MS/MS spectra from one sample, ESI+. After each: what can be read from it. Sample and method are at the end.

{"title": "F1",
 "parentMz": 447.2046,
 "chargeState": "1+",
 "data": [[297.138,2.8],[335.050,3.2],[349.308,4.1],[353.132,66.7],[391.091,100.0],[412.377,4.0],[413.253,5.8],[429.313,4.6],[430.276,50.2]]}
Unknown. Retention time: 587 s.

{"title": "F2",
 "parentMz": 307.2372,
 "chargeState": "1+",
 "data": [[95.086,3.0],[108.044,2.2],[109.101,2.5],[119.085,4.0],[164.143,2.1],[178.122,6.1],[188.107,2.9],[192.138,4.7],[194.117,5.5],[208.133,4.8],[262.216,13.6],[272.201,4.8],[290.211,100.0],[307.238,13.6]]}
Composition C18H31N2O2+; not identified further. Retention time: 835 s.
Assigned peaks: 119.085 C9H11+; 178.122 C11H16NO+; 192.138 C12H18NO+; 194.117 C11H16NO2+; 208.133 C12H18NO2+ (loss of C6H13N); 262.216 C17H28NO+ (loss of CH3NO); 272.201 C18H26NO+ (loss of H2O + NH3); 290.211 C18H28NO2+ (loss of NH3); 307.238 C18H31N2O2+ (precursor)

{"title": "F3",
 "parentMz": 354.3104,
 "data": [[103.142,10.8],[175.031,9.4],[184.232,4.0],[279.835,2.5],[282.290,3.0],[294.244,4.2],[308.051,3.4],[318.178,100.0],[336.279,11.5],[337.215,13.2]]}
Unassigned. Retention time: 715 s.

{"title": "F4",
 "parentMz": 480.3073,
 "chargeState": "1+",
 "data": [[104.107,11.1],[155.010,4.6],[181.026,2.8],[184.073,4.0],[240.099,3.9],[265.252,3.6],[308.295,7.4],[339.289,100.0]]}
Fragments are those of a lysophosphatidylethanolamine. Mass fits LPE 18:1, C23H46NO7P, as [M+H]+. Retention time: 1165 s.
Assigned peaks: 155.010 C3H8O5P+; 308.295 C20H38NO+; 339.289 C21H39O3+

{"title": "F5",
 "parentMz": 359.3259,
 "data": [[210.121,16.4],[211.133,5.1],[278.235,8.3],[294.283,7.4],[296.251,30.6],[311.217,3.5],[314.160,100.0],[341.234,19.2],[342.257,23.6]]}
No annotation. Retention time: 499 s.

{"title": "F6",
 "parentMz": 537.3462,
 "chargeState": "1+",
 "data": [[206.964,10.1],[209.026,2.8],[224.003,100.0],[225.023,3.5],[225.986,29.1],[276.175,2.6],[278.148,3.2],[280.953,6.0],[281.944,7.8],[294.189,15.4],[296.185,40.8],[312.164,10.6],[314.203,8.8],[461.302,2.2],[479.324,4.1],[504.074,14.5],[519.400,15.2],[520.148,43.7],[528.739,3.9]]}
Unassigned. Retention time: 357 s.

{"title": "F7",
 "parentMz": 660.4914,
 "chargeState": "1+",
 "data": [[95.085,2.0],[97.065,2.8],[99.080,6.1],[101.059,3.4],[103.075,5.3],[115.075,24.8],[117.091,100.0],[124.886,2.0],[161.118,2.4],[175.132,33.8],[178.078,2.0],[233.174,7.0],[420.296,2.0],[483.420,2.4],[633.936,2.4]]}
C32H70NO12+; most likely C32H66O12 as [M+NH4]+. No structure assigned. Retention time: 493 s.
Assigned peaks: 99.080 C6H11O+; 103.075 C5H11O2+; 115.075 C6H11O2+; 117.091 C6H13O2+; 175.132 C9H19O3+; 233.174 C12H25O4+
Chance of each structure for C32H66O12 [M+NH4]+: 0.08 CC(O)COC(C)COC(C)COC(C)COC(C)COC(C)COC(C)COC(C)COC(C)COC(C)COCCO (in silico); 0.06 CC(CO)OCC(C)OCC(C)OCC(C)OCC(C)OCC(C)OCC(C)OCC(C)OCC(C)OCC(C)OCCO (in silico); 0.04 CCOCC(O)COC(C)COC(C)COC(C)COC(C)COC(C)COC(C)COC(C)COC(C)COC(C)CO; 0.82 something else

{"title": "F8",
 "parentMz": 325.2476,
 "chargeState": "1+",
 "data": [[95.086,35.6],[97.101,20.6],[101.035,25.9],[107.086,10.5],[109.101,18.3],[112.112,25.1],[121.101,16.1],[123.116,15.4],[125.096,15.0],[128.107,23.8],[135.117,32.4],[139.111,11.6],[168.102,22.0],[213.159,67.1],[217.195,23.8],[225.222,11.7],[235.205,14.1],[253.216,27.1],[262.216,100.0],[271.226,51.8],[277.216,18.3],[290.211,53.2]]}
Tentative composition C18H33N2O3+. Retention time: 907 s.
Assigned peaks: 95.086 C7H11+; 97.101 C7H13+; 101.035 C3H5N2O2+; 107.086 C8H11+; 109.101 C8H13+; 112.112 C7H14N+; 121.101 C9H13+; 123.116 C9H15+; 125.096 C8H13O+; 128.107 C7H14NO+; 135.117 C10H15+; 139.111 C9H15O+; 168.102 C9H14NO2+; 213.159 C11H21N2O2+; 217.195 C16H25+; 225.222 C15H29O+; 235.205 C16H27O+ (loss of C2H6N2O2); 253.216 C16H29O2+ (loss of C2H4N2O); 262.216 C17H28NO+ (loss of CH5NO2); 271.226 C16H31O3+ (loss of C2H2N2); 290.211 C18H28NO2+ (loss of H2O + NH3)

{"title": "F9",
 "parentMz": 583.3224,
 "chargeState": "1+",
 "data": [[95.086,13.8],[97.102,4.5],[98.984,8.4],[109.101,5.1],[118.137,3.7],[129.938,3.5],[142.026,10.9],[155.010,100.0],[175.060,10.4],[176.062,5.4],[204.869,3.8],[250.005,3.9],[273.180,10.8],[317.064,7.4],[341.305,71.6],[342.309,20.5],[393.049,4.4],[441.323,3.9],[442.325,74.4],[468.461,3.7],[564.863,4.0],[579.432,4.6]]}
Composition C27H52O11P+; not identified further. Likely class: Glycerophospholipids. Retention time: 1165 s.
Assigned peaks: 95.086 C7H11+; 97.102 C7H13+; 98.984 H4O4P+; 109.101 C8H13+; 142.026 C6H6O4+•; 155.010 C3H8O5P+; 175.060 C7H11O5+; 341.305 C21H41O3+

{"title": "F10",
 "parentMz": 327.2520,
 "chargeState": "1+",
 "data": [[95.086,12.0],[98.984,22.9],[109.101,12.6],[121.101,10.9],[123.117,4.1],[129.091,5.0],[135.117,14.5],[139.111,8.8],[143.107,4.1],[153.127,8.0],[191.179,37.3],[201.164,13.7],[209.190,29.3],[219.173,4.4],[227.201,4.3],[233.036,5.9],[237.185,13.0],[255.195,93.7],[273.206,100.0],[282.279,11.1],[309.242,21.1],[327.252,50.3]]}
C19H35O4+; most likely C19H34O4 as [M+H]+. No structure assigned. Retention time: 1367 s.
Assigned peaks: 95.086 C7H11+; 109.101 C8H13+; 121.101 C9H13+; 123.117 C9H15+; 129.091 C7H13O2+; 135.117 C10H15+; 139.111 C9H15O+; 143.107 C8H15O2+; 153.127 C10H17O+; 191.179 C14H23+; 209.190 C14H25O+; 227.201 C14H27O2+; 237.185 C15H25O2+ (loss of C4H10O2); 255.195 C15H27O3+ (loss of C4H8O); 273.206 C15H29O4+ (loss of C4H6); 309.242 C19H33O3+ (loss of H2O); 327.252 C19H35O4+ (precursor)
Chance of each structure for C19H34O4 [M+H]+: 0.48 1,6-dioxacyclohenicosane-7,21-dione, O=C1CCCCCCCCCCCCCC(=O)OCCCCO1; 0.52 something else

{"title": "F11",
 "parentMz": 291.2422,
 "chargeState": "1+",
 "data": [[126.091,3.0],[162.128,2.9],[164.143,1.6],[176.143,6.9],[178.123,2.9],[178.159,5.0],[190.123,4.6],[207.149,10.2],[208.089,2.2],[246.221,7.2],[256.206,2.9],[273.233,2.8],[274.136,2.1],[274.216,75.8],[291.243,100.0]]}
Composition C18H31N2O+; not identified further. Retention time: 715 s.
Assigned peaks: 176.143 C12H18N+; 178.159 C12H20N+; 190.123 C12H16NO+; 207.149 C12H19N2O+ (loss of C6H12); 246.221 C17H28N+ (loss of CH3NO); 274.216 C18H28NO+ (loss of NH3); 291.243 C18H31N2O+ (precursor)

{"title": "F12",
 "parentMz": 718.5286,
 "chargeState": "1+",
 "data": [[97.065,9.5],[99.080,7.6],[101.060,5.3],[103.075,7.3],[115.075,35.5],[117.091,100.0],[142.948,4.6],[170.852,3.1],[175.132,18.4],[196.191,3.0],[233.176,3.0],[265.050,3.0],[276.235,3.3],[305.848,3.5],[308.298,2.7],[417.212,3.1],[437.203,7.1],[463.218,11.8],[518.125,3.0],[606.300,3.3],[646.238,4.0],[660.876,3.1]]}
C35H76NO13+; most likely C35H72O13 as [M+NH4]+. No structure assigned. Retention time: 540 s.
Assigned peaks: 97.065 C6H9O+; 99.080 C6H11O+; 101.060 C5H9O2+; 103.075 C5H11O2+; 115.075 C6H11O2+; 117.091 C6H13O2+; 175.132 C9H19O3+
Chance of each structure for C35H72O13 [M+NH4]+: 0.12 CC(O)COC(C)COC(C)COC(C)COC(C)COC(C)COC(C)COC(C)COC(C)COC(C)COC(C)COCCO (in silico); 0.04 CC(CO)OCC(C)OCC(C)OCC(C)OCC(C)OCC(C)OCC(C)OCC(C)OCC(C)OCC(C)OCC(C)OCCO (in silico); 0.84 something else

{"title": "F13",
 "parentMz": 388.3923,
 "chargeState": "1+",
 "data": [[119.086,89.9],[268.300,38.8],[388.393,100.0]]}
Composition C27H50N+; not identified further. Likely class: Benzene and substituted derivatives. Retention time: 1301 s.
Assigned peaks: 119.086 C9H11+; 268.300 C18H38N+; 388.393 C27H50N+ (precursor)

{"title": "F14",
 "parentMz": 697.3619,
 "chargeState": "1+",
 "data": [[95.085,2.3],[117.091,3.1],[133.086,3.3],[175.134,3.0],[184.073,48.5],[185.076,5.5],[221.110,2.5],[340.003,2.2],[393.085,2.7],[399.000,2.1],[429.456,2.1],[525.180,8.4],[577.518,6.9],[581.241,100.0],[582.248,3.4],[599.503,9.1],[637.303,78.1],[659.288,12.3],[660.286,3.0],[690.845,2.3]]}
Level 4: C38H45FN8O4 | [M+H]+. Retention time: 1334 s.
Assigned peaks: 184.073 C4H11FN3O4+; 525.180 C27H22FN8O3+; 581.241 C31H30FN8O3+; 637.303 C35H38FN8O3+ (loss of C3H8O)

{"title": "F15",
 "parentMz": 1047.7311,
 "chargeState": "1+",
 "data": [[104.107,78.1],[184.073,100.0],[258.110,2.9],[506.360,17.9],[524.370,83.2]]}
Composition C52H109N2O14P2+; not identified further. Likely class: Glycerophospholipids. Retention time: 1373 s.
Assigned peaks: 104.107 C5H14NO+; 184.073 C5H15NO4P+; 506.360 C26H53NO6P+

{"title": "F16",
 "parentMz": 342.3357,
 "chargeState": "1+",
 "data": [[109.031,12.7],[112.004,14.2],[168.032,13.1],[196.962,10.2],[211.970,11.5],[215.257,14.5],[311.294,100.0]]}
Composition C21H44NO2+; not identified further. Retention time: 1894 s.
Assigned peaks: 311.294 C20H39O2+ (loss of CH5N)

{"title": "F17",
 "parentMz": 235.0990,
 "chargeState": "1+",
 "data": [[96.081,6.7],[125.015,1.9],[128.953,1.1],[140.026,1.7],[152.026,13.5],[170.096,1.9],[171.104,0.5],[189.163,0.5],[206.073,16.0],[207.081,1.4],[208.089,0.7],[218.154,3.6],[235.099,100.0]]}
C13H16ClN2+ fits the precursor and fragments; [M+H]+ of C13H15ClN2. Structure not assigned. Retention time: 322 s.
Assigned peaks: 96.081 C6H10N+; 125.015 C7H6Cl+; 140.026 C7H7ClN+ (loss of C6H9N); 152.026 C8H7ClN+ (loss of C5H9N); 170.096 C12H12N+ (loss of CH4ClN); 206.073 C12H13ClN+ (loss of CH3N); 208.089 C12H15ClN+ (loss of HCN); 235.099 C13H16ClN2+ (precursor)

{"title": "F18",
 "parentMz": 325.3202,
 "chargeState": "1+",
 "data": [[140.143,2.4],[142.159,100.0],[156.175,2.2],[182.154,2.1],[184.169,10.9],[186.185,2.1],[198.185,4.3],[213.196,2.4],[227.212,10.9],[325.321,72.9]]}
Composition C20H41N2O+; not identified further. Retention time: 1503 s.
Assigned peaks: 142.159 C9H20N+; 184.169 C11H22NO+; 198.185 C12H24NO+; 227.212 C13H27N2O+ (loss of C7H14); 325.321 C20H41N2O+ (precursor)

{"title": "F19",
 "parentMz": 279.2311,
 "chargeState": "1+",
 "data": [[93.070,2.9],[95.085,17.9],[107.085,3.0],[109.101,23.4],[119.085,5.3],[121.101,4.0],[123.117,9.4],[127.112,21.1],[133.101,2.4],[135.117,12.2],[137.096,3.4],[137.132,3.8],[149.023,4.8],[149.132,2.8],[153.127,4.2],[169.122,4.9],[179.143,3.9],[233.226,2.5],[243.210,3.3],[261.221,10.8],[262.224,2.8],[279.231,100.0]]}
Composition C18H31O2+; not identified further. Likely class: Fatty Acyls. Retention time: 827 s.
Assigned peaks: 93.070 C7H9+; 95.085 C7H11+; 107.085 C8H11+; 109.101 C8H13+; 119.085 C9H11+; 121.101 C9H13+; 123.117 C9H15+; 127.112 C8H15O+; 133.101 C10H13+; 135.117 C10H15+; 137.096 C9H13O+; 137.132 C10H17+; 149.132 C11H17+; 153.127 C10H17O+; 169.122 C10H17O2+; 179.143 C12H19O+; 233.226 C17H29+ (loss of CH2O2); 243.210 C18H27+ (loss of 2 H2O); 261.221 C18H29O+ (loss of H2O); 279.231 C18H31O2+ (precursor)

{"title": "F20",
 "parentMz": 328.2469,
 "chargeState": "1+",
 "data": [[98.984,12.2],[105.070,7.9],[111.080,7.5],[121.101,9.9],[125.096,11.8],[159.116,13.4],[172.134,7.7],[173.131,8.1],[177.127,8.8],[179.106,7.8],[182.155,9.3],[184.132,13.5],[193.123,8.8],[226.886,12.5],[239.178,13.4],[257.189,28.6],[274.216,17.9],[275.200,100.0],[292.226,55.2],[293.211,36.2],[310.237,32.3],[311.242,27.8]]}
Composition C18H34NO4+; not identified further. Retention time: 300 s.
Assigned peaks: 105.070 C8H9+; 111.080 C7H11O+; 121.101 C9H13+; 125.096 C8H13O+; 159.116 C12H15+; 172.134 C9H18NO2+; 177.127 C12H17O+; 179.106 C11H15O2+; 184.132 C10H18NO2+; 257.189 C18H25O+ (loss of H9NO3); 274.216 C18H28NO+ (loss of 3 H2O); 275.200 C18H27O2+ (loss of 2 H2O + NH3); 292.226 C18H30NO2+ (loss of 2 H2O); 293.211 C18H29O3+ (loss of H2O + NH3); 310.237 C18H32NO3+ (loss of H2O)

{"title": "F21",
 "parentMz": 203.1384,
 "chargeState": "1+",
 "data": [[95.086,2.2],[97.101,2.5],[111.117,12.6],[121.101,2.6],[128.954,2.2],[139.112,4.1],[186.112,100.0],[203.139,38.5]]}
Tentative composition C9H19N2O3+. Retention time: 297 s.
Assigned peaks: 111.117 C8H15+ (loss of CH4N2O3); 186.112 C9H16NO3+ (loss of NH3); 203.139 C9H19N2O3+ (precursor)

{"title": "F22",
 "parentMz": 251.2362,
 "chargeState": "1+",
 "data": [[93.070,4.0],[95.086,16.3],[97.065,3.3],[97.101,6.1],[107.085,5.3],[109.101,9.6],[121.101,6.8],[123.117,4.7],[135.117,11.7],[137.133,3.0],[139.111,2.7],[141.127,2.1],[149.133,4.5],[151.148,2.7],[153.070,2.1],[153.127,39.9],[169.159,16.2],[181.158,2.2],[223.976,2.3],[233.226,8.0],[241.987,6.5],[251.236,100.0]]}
Composition C17H31O+; not identified further. Retention time: 764 s.
Assigned peaks: 93.070 C7H9+; 95.086 C7H11+; 97.065 C6H9O+; 97.101 C7H13+; 107.085 C8H11+; 109.101 C8H13+; 121.101 C9H13+; 123.117 C9H15+; 135.117 C10H15+; 137.133 C10H17+; 139.111 C9H15O+; 141.127 C9H17O+; 149.133 C11H17+; 151.148 C11H19+; 153.127 C10H17O+ (loss of C7H14); 169.159 C11H21O+ (loss of C6H10); 181.158 C12H21O+ (loss of C5H10); 233.226 C17H29+ (loss of H2O); 251.236 C17H31O+ (precursor)

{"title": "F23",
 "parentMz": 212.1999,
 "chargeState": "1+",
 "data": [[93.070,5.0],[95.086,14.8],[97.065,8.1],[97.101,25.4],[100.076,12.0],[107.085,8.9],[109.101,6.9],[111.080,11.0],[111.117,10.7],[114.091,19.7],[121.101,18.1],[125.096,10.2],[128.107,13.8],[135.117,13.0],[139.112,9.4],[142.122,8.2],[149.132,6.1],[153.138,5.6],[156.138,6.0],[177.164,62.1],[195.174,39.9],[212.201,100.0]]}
Composition C13H26NO+; not identified further. Retention time: 1256 s.
Assigned peaks: 93.070 C7H9+; 95.086 C7H11+; 97.065 C6H9O+; 97.101 C7H13+; 100.076 C5H10NO+; 107.085 C8H11+; 109.101 C8H13+; 111.080 C7H11O+; 111.117 C8H15+; 114.091 C6H12NO+ (loss of C7H14); 125.096 C8H13O+ (loss of C5H13N); 128.107 C7H14NO+ (loss of C6H12); 135.117 C10H15+ (loss of C3H11NO); 139.112 C9H15O+ (loss of C4H11N); 142.122 C8H16NO+ (loss of C5H10); 149.132 C11H17+ (loss of C2H9NO); 156.138 C9H18NO+ (loss of C4H8); 177.164 C13H21+ (loss of H2O + NH3); 195.174 C13H23O+ (loss of NH3); 212.201 C13H26NO+ (precursor)

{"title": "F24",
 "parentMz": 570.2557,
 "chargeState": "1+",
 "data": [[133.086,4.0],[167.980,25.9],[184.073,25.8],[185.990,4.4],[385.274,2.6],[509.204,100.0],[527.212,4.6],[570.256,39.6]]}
Unknown. Retention time: 937 s.

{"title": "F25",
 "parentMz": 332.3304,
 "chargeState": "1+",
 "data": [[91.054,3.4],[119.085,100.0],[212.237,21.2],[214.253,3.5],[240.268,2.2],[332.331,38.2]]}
Composition C23H42N+; not identified further. Likely class: Benzene and substituted derivatives. Retention time: 851 s.
Assigned peaks: 119.085 C9H11+; 212.237 C14H30N+; 332.331 C23H42N+ (precursor)

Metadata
Organism or sample type: Mus musculus
Acquired on: LTQ Orbitrap Velos
Preparation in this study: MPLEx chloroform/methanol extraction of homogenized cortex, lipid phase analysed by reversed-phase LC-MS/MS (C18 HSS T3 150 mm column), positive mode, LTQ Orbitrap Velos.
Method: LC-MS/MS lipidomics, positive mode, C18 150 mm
Strain: C57BL/6J
Treatment: West Nile virus E218A mutant
Time: 6 days
Extract: MPLEx chloroform/methanol, lipid phase
Material: brain cortex
Study: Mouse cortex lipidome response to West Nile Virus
Keywords: omics, lipidomics, WNV
